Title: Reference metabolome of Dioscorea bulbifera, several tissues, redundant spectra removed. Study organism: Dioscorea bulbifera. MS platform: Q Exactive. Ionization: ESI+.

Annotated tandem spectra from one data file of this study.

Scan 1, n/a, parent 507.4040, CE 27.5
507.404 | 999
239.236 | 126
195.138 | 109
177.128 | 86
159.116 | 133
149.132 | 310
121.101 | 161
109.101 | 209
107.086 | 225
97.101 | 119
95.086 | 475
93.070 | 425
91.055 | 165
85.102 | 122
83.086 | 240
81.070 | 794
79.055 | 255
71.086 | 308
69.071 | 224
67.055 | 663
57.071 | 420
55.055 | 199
Tentative composition C31H55O5+.
Peak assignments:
  55.055 C4H7+
  57.071 C4H9+
  67.055 C5H7+
  69.071 C5H9+
  71.086 C5H11+
  79.055 C6H7+
  81.070 C6H9+
  83.086 C6H11+
  85.102 C6H13+
  91.055 C7H7+
  93.070 C7H9+
  95.086 C7H11+
  97.101 C7H13+
  107.086 C8H11+
  109.101 C8H13+
  121.101 C9H13+
  149.132 C11H17+
  159.116 C12H15+
  177.128 C12H17O+
  195.138 C12H19O2+
  239.236 C16H31O+
  507.404 C31H55O5+ precursor

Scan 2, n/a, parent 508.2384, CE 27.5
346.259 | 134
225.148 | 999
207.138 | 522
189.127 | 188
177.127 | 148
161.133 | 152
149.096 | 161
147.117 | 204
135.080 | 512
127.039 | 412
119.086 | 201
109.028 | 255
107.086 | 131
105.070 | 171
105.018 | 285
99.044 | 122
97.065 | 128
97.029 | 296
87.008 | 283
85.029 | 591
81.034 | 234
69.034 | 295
Ion C22H38NO12+, likely [M+NH4]+ of C22H34O12; structure open.
Peak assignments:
  69.034 C4H5O+
  81.034 C5H5O+
  85.029 C4H5O2+
  87.008 C3H3O3+
  97.029 C5H5O2+
  97.065 C6H9O+
  99.044 C5H7O2+
  105.018 C3H5O4+
  105.070 C8H9+
  107.086 C8H11+
  109.028 C6H5O2+
  119.086 C9H11+
  127.039 C6H7O3+
  135.080 C9H11O+
  147.117 C11H15+
  149.096 C10H13O+
  161.133 C12H17+
  177.127 C12H17O+
  189.127 C13H17O+
  207.138 C13H19O2+
  225.148 C13H21O3+
  346.259 C18H36NO5+

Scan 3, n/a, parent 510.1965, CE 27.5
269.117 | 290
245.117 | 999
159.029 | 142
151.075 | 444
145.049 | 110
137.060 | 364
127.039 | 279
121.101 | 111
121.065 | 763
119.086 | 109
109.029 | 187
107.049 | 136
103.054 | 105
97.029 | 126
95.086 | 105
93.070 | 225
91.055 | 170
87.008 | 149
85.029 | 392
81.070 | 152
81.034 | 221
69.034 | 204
Ion C24H32NO11+, likely [M+NH4]+ of C24H28O11; structure open. Class: Stilbenes.
Peak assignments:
  69.034 C4H5O+
  81.034 C5H5O+
  81.070 C6H9+
  85.029 C4H5O2+
  87.008 C3H3O3+
  91.055 C7H7+
  93.070 C7H9+
  95.086 C7H11+
  97.029 C5H5O2+
  103.054 C8H7+
  107.049 C7H7O+
  109.029 C6H5O2+
  119.086 C9H11+
  121.065 C8H9O+
  121.101 C9H13+
  127.039 C6H7O3+
  137.060 C8H9O2+
  145.049 C6H9O4+
  151.075 C9H11O2+
  159.029 C6H7O5+
  245.117 C15H17O3+
  269.117 C17H17O3+
Chance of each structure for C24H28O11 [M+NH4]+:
  COc1cc(CCc2cccc(O)c2)cc(OC2OC(COC(=O)CC(=O)O)C(O)C(O)C2O)c1 (in silico) 0.16
  something else 0.84

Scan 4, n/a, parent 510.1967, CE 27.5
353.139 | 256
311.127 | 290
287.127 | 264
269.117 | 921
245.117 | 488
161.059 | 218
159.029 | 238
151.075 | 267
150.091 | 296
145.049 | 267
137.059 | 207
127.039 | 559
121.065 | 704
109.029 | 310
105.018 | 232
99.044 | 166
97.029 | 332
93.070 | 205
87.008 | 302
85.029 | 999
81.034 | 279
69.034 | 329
Ion formula C24H32NO11+; adduct and structure open. Class: Stilbenes.
Peak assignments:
  69.034 C4H5O+
  81.034 C5H5O+
  85.029 C4H5O2+
  87.008 C3H3O3+
  93.070 C7H9+
  97.029 C5H5O2+
  99.044 C5H7O2+
  105.018 C3H5O4+
  109.029 C6H5O2+
  121.065 C8H9O+
  127.039 C6H7O3+
  137.059 C8H9O2+
  145.049 C6H9O4+
  150.091 C9H12NO+
  151.075 C9H11O2+
  159.029 C6H7O5+
  161.059 C10H9O2+
  245.117 C15H17O3+
  269.117 C17H17O3+
  287.127 C17H19O4+
  311.127 C19H19O4+
  353.139 C21H21O5+

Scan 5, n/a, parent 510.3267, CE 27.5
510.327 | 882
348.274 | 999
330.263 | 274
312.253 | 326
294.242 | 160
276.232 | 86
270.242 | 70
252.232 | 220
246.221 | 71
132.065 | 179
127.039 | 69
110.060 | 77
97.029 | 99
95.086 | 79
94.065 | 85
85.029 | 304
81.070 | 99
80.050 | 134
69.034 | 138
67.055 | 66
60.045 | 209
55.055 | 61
Ion C24H48NO10+, likely [M+H]+ of C24H47NO10; structure open.
Peak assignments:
  55.055 C4H7+
  60.045 C2H6NO+
  67.055 C5H7+
  69.034 C4H5O+
  80.050 C5H6N+
  81.070 C6H9+
  85.029 C4H5O2+
  94.065 C6H8N+
  95.086 C7H11+
  97.029 C5H5O2+
  110.060 C6H8NO+
  127.039 C6H7O3+
  132.065 C5H10NO3+
  246.221 C17H28N+
  252.232 C16H30NO+
  270.242 C16H32NO2+
  276.232 C18H30NO+
  312.253 C18H34NO3+
  330.263 C18H36NO4+
  348.274 C18H38NO5+
  510.327 C24H48NO10+ precursor

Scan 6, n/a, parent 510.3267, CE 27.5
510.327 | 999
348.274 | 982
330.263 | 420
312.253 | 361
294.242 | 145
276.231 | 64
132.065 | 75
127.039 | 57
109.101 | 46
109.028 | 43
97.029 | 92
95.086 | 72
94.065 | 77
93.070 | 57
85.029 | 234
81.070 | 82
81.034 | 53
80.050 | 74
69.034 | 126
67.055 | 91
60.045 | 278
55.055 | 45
Ion formula C24H48NO10+; adduct and structure open. Class: Fatty Acyls.
Peak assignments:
  55.055 C4H7+
  60.045 C2H6NO+
  67.055 C5H7+
  69.034 C4H5O+
  80.050 C5H6N+
  81.034 C5H5O+
  81.070 C6H9+
  85.029 C4H5O2+
  93.070 C7H9+
  94.065 C6H8N+
  95.086 C7H11+
  97.029 C5H5O2+
  109.028 C6H5O2+
  109.101 C8H13+
  127.039 C6H7O3+
  132.065 C5H10NO3+
  276.231 C18H30NO+
  312.253 C18H34NO3+
  330.263 C18H36NO4+
  348.274 C18H38NO5+
  510.327 C24H48NO10+ precursor

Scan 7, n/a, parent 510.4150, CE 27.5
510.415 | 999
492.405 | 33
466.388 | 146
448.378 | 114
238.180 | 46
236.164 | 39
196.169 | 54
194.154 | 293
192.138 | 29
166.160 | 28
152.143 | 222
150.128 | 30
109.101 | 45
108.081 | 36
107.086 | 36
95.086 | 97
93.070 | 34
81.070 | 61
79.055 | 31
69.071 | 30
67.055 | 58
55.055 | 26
Ion C30H56NO5+, likely [M+H]+ of C30H55NO5; structure open.
Peak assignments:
  55.055 C4H7+
  67.055 C5H7+
  69.071 C5H9+
  79.055 C6H7+
  81.070 C6H9+
  93.070 C7H9+
  95.086 C7H11+
  107.086 C8H11+
  108.081 C7H10N+
  109.101 C8H13+
  150.128 C10H16N+
  152.143 C10H18N+
  166.160 C11H20N+
  192.138 C12H18NO+
  194.154 C12H20NO+
  196.169 C12H22NO+
  236.164 C14H22NO2+
  238.180 C14H24NO2+
  448.378 C28H50NO3+ (loss of C2H6O2)
  466.388 C28H52NO4+ (loss of C2H4O)
  492.405 C30H54NO4+ (loss of H2O)
  510.415 C30H56NO5+ precursor

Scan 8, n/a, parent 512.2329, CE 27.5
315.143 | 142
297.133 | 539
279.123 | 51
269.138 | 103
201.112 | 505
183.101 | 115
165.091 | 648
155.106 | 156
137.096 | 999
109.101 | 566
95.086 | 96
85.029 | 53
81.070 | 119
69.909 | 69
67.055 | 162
Ion C21H38NO13+, likely [M+NH4]+ of C21H34O13; structure open.
Peak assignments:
  67.055 C5H7+
  81.070 C6H9+
  85.029 C4H5O2+
  95.086 C7H11+
  109.101 C8H13+
  137.096 C9H13O+
  155.106 C9H15O2+
  165.091 C10H13O2+
  183.101 C10H15O3+
  201.112 C10H17O4+
  269.138 C14H21O5+
  279.123 C15H19O5+
  315.143 C15H23O7+

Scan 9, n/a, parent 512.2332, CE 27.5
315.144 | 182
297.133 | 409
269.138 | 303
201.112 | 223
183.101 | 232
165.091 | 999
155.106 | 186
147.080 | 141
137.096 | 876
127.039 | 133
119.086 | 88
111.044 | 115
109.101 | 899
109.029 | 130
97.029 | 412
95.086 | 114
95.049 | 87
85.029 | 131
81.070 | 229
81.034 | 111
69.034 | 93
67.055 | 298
Ion C21H38NO13+, likely [M+NH4]+ of C21H34O13; structure open.
Peak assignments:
  67.055 C5H7+
  69.034 C4H5O+
  81.034 C5H5O+
  81.070 C6H9+
  85.029 C4H5O2+
  95.049 C6H7O+
  95.086 C7H11+
  97.029 C5H5O2+
  109.029 C6H5O2+
  109.101 C8H13+
  111.044 C6H7O2+
  119.086 C9H11+
  127.039 C6H7O3+
  137.096 C9H13O+
  147.080 C10H11O+
  155.106 C9H15O2+
  165.091 C10H13O2+
  183.101 C10H15O3+
  201.112 C10H17O4+
  269.138 C14H21O5+
  315.144 C15H23O7+

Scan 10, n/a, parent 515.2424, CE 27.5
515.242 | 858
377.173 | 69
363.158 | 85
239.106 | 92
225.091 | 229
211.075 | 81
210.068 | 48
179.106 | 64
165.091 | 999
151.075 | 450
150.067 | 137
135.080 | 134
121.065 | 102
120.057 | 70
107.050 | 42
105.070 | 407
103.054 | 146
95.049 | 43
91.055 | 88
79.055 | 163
Ion C32H35O6+, likely [M+H]+ of C32H34O6; structure open.
Peak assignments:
  79.055 C6H7+
  91.055 C7H7+
  95.049 C6H7O+
  103.054 C8H7+
  105.070 C8H9+
  107.050 C7H7O+
  121.065 C8H9O+
  135.080 C9H11O+
  150.067 C9H10O2+•
  151.075 C9H11O2+
  165.091 C10H13O2+
  179.106 C11H15O2+
  211.075 C14H11O2+
  225.091 C15H13O2+
  239.106 C16H15O2+
  363.158 C23H23O4+
  515.242 C32H35O6+ precursor

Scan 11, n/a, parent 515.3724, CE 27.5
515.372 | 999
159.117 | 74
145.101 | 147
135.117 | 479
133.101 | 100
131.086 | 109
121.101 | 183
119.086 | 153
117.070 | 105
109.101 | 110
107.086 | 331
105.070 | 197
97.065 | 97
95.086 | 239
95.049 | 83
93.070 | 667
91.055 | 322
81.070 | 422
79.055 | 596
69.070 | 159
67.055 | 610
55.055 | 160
Ion formula C32H51O5+; adduct and structure open.
Peak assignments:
  55.055 C4H7+
  67.055 C5H7+
  69.070 C5H9+
  79.055 C6H7+
  81.070 C6H9+
  91.055 C7H7+
  93.070 C7H9+
  95.049 C6H7O+
  95.086 C7H11+
  97.065 C6H9O+
  105.070 C8H9+
  107.086 C8H11+
  109.101 C8H13+
  117.070 C9H9+
  119.086 C9H11+
  121.101 C9H13+
  131.086 C10H11+
  133.101 C10H13+
  135.117 C10H15+
  145.101 C11H13+
  159.117 C12H15+
  515.372 C32H51O5+ precursor

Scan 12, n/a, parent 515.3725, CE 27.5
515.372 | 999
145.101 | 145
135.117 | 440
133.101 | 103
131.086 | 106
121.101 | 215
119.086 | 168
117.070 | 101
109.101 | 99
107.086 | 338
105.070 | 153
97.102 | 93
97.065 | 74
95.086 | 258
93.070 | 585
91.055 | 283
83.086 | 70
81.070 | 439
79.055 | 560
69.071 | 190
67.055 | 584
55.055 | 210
Ion formula C32H51O5+; adduct and structure open.
Peak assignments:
  55.055 C4H7+
  67.055 C5H7+
  69.071 C5H9+
  79.055 C6H7+
  81.070 C6H9+
  83.086 C6H11+
  91.055 C7H7+
  93.070 C7H9+
  95.086 C7H11+
  97.065 C6H9O+
  97.102 C7H13+
  105.070 C8H9+
  107.086 C8H11+
  109.101 C8H13+
  117.070 C9H9+
  119.086 C9H11+
  121.101 C9H13+
  131.086 C10H11+
  133.101 C10H13+
  135.117 C10H15+
  145.101 C11H13+
  515.372 C32H51O5+ precursor

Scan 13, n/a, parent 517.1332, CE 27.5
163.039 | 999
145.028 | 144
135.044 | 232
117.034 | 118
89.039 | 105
[M+H]+ of C25H24O12: Isochlorogenic acid A, O=C(C=Cc1ccc(O)c(O)c1)OC1CC(O)(C(=O)O)CC(OC(=O)C=Cc2ccc(O)c(O)c2)C1O, or an isomer much like it.
Peak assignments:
  89.039 C7H5+
  117.034 C8H5O+
  135.044 C8H7O2+
  145.028 C9H5O2+
  163.039 C9H7O3+
Chance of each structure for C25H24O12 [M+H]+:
  Isochlorogenic acid A, O=C(C=Cc1ccc(O)c(O)c1)OC1CC(O)(C(=O)O)CC(OC(=O)C=Cc2ccc(O)c(O)c2)C1O 0.42
  3,4-di-O-caffeoylquinic acid, O=C(C=Cc1ccc(O)c(O)c1)OC1CC(O)(C(=O)O)CC(O)C1OC(=O)C=Cc1ccc(O)c(O)c1 0.17
  Cynarin, O=C(C=Cc1ccc(O)c(O)c1)OC1CC(OC(=O)C=Cc2ccc(O)c(O)c2)(C(=O)O)CC(O)C1O 0.13
  1,4-Dicaffeoylquinic acid, O=C(C=Cc1ccc(O)c(O)c1)OC1C(O)CC(OC(=O)C=Cc2ccc(O)c(O)c2)(C(=O)O)CC1O 0.06
  something else 0.22

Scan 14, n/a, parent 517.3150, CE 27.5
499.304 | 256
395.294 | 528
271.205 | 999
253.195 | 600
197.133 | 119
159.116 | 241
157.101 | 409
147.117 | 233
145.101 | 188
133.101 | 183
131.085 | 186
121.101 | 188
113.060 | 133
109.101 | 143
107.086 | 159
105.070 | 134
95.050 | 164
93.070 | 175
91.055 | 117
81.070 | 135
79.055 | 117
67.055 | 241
Ion formula C30H45O7+; adduct and structure open.
Peak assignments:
  67.055 C5H7+
  79.055 C6H7+
  81.070 C6H9+
  91.055 C7H7+
  93.070 C7H9+
  95.050 C6H7O+
  105.070 C8H9+
  107.086 C8H11+
  109.101 C8H13+
  113.060 C6H9O2+
  121.101 C9H13+
  131.085 C10H11+
  133.101 C10H13+
  145.101 C11H13+
  147.117 C11H15+
  157.101 C12H13+
  159.116 C12H15+
  197.133 C15H17+
  253.195 C19H25+
  271.205 C19H27O+
  395.294 C27H39O2+
  499.304 C30H43O6+ (loss of H2O)

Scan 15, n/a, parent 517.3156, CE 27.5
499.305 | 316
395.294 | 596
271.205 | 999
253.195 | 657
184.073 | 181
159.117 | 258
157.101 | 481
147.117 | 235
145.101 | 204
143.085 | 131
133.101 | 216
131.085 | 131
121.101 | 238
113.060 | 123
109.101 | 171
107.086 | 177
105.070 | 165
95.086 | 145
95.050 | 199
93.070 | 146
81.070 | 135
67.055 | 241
Ion formula C30H45O7+; adduct and structure open.
Peak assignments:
  67.055 C5H7+
  81.070 C6H9+
  93.070 C7H9+
  95.050 C6H7O+
  95.086 C7H11+
  105.070 C8H9+
  107.086 C8H11+
  109.101 C8H13+
  113.060 C6H9O2+
  121.101 C9H13+
  131.085 C10H11+
  133.101 C10H13+
  143.085 C11H11+
  145.101 C11H13+
  147.117 C11H15+
  157.101 C12H13+
  159.117 C12H15+
  184.073 C9H12O4+•
  253.195 C19H25+
  271.205 C19H27O+
  395.294 C27H39O2+
  499.305 C30H43O6+ (loss of H2O)

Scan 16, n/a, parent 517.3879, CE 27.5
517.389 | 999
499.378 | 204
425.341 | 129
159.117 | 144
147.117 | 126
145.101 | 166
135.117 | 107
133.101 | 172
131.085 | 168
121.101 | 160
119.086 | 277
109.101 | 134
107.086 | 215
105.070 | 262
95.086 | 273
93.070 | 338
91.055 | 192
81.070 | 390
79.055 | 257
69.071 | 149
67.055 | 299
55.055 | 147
Ion formula C32H53O5+; adduct and structure open.
Peak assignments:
  55.055 C4H7+
  67.055 C5H7+
  69.071 C5H9+
  79.055 C6H7+
  81.070 C6H9+
  91.055 C7H7+
  93.070 C7H9+
  95.086 C7H11+
  105.070 C8H9+
  107.086 C8H11+
  109.101 C8H13+
  119.086 C9H11+
  121.101 C9H13+
  131.085 C10H11+
  133.101 C10H13+
  135.117 C10H15+
  145.101 C11H13+
  147.117 C11H15+
  159.117 C12H15+
  425.341 C29H45O2+ (loss of C3H8O3)
  499.378 C32H51O4+ (loss of H2O)
  517.389 C32H53O5+ precursor

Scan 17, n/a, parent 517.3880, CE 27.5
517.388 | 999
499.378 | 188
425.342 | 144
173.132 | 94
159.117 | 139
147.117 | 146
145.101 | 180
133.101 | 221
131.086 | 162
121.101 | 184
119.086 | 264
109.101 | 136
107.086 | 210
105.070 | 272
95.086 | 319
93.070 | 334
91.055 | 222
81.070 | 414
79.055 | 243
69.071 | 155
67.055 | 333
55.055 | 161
Ion formula C32H53O5+; adduct and structure open.
Peak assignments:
  55.055 C4H7+
  67.055 C5H7+
  69.071 C5H9+
  79.055 C6H7+
  81.070 C6H9+
  91.055 C7H7+
  93.070 C7H9+
  95.086 C7H11+
  105.070 C8H9+
  107.086 C8H11+
  109.101 C8H13+
  119.086 C9H11+
  121.101 C9H13+
  131.086 C10H11+
  133.101 C10H13+
  145.101 C11H13+
  147.117 C11H15+
  159.117 C12H15+
  173.132 C13H17+
  425.342 C29H45O2+ (loss of C3H8O3)
  499.378 C32H51O4+ (loss of H2O)
  517.388 C32H53O5+ precursor

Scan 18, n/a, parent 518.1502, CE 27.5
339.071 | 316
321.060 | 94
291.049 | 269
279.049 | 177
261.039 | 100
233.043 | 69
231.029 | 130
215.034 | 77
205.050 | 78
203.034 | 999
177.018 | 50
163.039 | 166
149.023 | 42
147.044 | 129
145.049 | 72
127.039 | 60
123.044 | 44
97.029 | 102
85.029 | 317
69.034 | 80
Ion C21H28NO14+, likely [M+NH4]+ of C21H24O14; structure open.
Peak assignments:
  69.034 C4H5O+
  85.029 C4H5O2+
  97.029 C5H5O2+
  123.044 C7H7O2+
  127.039 C6H7O3+
  145.049 C6H9O4+
  147.044 C9H7O2+
  149.023 C8H5O3+
  163.039 C9H7O3+
  177.018 C9H5O4+
  203.034 C11H7O4+
  205.050 C11H9O4+
  215.034 C12H7O4+
  231.029 C12H7O5+
  261.039 C13H9O6+
  279.049 C13H11O7+
  291.049 C14H11O7+
  321.060 C15H13O8+
  339.071 C15H15O9+

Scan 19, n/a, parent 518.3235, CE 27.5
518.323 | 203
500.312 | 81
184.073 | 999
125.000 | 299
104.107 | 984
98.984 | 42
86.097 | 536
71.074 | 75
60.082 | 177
Level 3: LPC 18:3 | C26H48NO7P | [M+H]+.
Peak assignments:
  60.082 C3H10N+
  86.097 C5H12N+
  98.984 H4O4P+
  104.107 C5H14NO+
  125.000 C2H6O4P+
  184.073 C5H15NO4P+
  500.312 C26H47NO6P+ (loss of H2O)
  518.323 C26H49NO7P+ precursor

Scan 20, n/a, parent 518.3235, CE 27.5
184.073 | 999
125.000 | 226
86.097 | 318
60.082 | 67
Level 3: LPC 18:3 | C26H48NO7P | [M+H]+.
Peak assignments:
  60.082 C3H10N+
  86.097 C5H12N+
  125.000 C2H6O4P+
  184.073 C5H15NO4P+

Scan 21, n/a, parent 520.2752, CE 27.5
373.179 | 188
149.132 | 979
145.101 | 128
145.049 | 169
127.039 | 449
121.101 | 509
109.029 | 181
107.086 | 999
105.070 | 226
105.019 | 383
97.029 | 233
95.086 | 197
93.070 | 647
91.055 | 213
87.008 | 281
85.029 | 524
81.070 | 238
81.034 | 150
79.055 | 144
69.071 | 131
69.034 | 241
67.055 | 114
Ion C24H42NO11+, likely [M+NH4]+ of C24H38O11; structure open.
Peak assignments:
  67.055 C5H7+
  69.034 C4H5O+
  69.071 C5H9+
  79.055 C6H7+
  81.034 C5H5O+
  81.070 C6H9+
  85.029 C4H5O2+
  87.008 C3H3O3+
  91.055 C7H7+
  93.070 C7H9+
  95.086 C7H11+
  97.029 C5H5O2+
  105.019 C3H5O4+
  105.070 C8H9+
  107.086 C8H11+
  109.029 C6H5O2+
  121.101 C9H13+
  127.039 C6H7O3+
  145.049 C6H9O4+
  145.101 C11H13+
  149.132 C11H17+

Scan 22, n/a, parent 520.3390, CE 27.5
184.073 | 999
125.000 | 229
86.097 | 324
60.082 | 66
Level 3: LPC 18:2 | C26H50NO7P | [M+H]+.
Peak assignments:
  60.082 C3H10N+
  86.097 C5H12N+
  125.000 C2H6O4P+
  184.073 C5H15NO4P+

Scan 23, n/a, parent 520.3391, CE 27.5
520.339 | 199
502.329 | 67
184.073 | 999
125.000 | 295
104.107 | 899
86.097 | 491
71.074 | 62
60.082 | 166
Level 3: LPC 18:2 | C26H50NO7P | [M+H]+. The chain is known only by its carbons and double bonds.
Peak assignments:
  60.082 C3H10N+
  86.097 C5H12N+
  104.107 C5H14NO+
  125.000 C2H6O4P+
  184.073 C5H15NO4P+
  502.329 C26H49NO6P+ (loss of H2O)
  520.339 C26H51NO7P+ precursor

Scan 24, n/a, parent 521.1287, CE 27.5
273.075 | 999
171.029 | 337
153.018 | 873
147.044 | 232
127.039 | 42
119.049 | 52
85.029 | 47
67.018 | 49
Ion formula C24H25O13+; adduct and structure open. Class: Flavonoids.
Peak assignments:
  67.018 C4H3O+
  85.029 C4H5O2+
  119.049 C8H7O+
  127.039 C6H7O3+
  147.044 C9H7O2+
  153.018 C7H5O4+
  171.029 C7H7O5+
  273.075 C15H13O5+

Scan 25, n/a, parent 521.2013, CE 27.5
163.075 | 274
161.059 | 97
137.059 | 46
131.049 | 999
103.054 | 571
Ion formula C26H33O11+; adduct and structure open.
Peak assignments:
  103.054 C8H7+
  131.049 C9H7O+
  137.059 C8H9O2+
  161.059 C10H9O2+
  163.075 C10H11O2+
